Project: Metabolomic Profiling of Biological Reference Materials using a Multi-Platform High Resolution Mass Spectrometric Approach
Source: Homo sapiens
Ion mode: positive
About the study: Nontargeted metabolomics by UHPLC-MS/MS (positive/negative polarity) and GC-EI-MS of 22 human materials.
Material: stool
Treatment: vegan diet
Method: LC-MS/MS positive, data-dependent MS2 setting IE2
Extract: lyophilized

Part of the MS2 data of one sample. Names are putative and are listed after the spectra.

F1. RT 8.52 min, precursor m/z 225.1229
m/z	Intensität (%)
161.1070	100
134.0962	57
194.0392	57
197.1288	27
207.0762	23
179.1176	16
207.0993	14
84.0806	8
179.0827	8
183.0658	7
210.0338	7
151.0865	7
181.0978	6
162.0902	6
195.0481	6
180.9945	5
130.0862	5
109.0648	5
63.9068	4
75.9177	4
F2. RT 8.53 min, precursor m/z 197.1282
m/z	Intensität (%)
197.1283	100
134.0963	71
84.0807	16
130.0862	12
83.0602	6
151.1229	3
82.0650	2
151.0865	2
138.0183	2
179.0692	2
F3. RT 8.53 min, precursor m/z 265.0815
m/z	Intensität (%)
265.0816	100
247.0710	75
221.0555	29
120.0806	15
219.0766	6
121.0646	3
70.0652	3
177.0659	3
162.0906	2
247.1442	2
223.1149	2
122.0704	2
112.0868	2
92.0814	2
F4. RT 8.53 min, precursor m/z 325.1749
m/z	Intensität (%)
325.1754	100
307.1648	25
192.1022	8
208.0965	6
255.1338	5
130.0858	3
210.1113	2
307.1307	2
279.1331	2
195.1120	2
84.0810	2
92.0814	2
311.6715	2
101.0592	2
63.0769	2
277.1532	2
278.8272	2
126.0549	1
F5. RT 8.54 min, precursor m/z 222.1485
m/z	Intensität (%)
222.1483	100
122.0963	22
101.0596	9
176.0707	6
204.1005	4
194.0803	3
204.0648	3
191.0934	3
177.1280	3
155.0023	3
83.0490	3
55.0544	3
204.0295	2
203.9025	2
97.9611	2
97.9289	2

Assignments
F1 (225.1229): Ion formula C11H17N2O3+; adduct and structure open. Another ion of the same compound would help confirm this.
Peak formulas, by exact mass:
  m/z 197.1288 C10H17N2O2+ (CO lost)
  m/z 181.0978 C9H13N2O2+ (C2H4O lost)
  m/z 179.1176 C10H15N2O+ (CH2O2 lost)
  m/z 162.0902 C10H12NO+ (CH5NO2 lost)
  m/z 161.1070 C10H13N2+ (CH2O2 + H2O lost)
  m/z 151.0865 C8H11N2O+ (C3H6O2 lost)
  m/z 134.0962 C9H12N+ (C2H5NO3 lost)
  m/z 130.0862 C6H12NO2+ (C5H5NO lost)
  m/z 109.0648 C7H9O+ (C4H8N2O2 lost)
  m/z 84.0806 C5H10N+ (C6H7NO3 lost)
F2 (197.1282): Ion formula C10H17N2O2+; adduct and structure open. Likely class: Carboxylic acids and derivatives.
Peak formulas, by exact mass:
  m/z 197.1283 C10H17N2O2+ (precursor)
  m/z 151.1229 C9H15N2+ (CH2O2 lost)
  m/z 134.0963 C9H12N+ (CH5NO2 lost)
  m/z 130.0862 C6H12NO2+ (C4H5N lost)
  m/z 84.0807 C5H10N+ (C5H7NO2 lost)
  m/z 83.0602 C4H7N2+ (C6H10O2 lost)
F3 (265.0815): C12H13N2O5+; most likely C12H12N2O5 as [M+H]+. No structure assigned.
Peak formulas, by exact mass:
  m/z 265.0816 C12H13N2O5+ (precursor)
  m/z 247.0710 C12H11N2O4+ (H2O lost)
  m/z 221.0555 C10H9N2O4+ (C2H4O lost)
  m/z 219.0766 C11H11N2O3+ (CH2O2 lost)
  m/z 120.0806 C8H10N+ (C4H3NO5 lost)
F4 (325.1749): Ion formula probably C16H25N2O5+.
Peak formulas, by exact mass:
  m/z 325.1754 C16H25N2O5+ (precursor)
  m/z 307.1648 C16H23N2O4+ (H2O lost)
  m/z 279.1331 C14H19N2O4+ (C2H6O lost)
  m/z 255.1338 C12H19N2O4+ (C4H6O lost)
  m/z 210.1113 C11H16NO3+ (C5H9NO2 lost)
  m/z 208.0965 C11H14NO3+ (C5H11NO2 lost)
  m/z 195.1120 C10H15N2O2+ (C6H10O3 lost)
  m/z 192.1022 C11H14NO2+ (C5H11NO3 lost)
  m/z 130.0858 C6H12NO2+ (C10H13NO3 lost)
  m/z 126.0549 C6H8NO2+ (C10H17NO3 lost)
  m/z 101.0592 C5H9O2+
  m/z 84.0810 C5H10N+
F5 (222.1485): Ion formula C13H20NO2+; adduct and structure open.
Peak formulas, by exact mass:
  m/z 222.1483 C13H20NO2+ (precursor)
  m/z 177.1280 C12H17O+ (CH3NO lost)
  m/z 122.0963 C8H12N+ (C5H8O2 lost)
  m/z 101.0596 C5H9O2+ (C8H11N lost)
  m/z 83.0490 C5H7O+ (C8H13NO lost)
  m/z 55.0544 C4H7+ (C9H13NO2 lost)
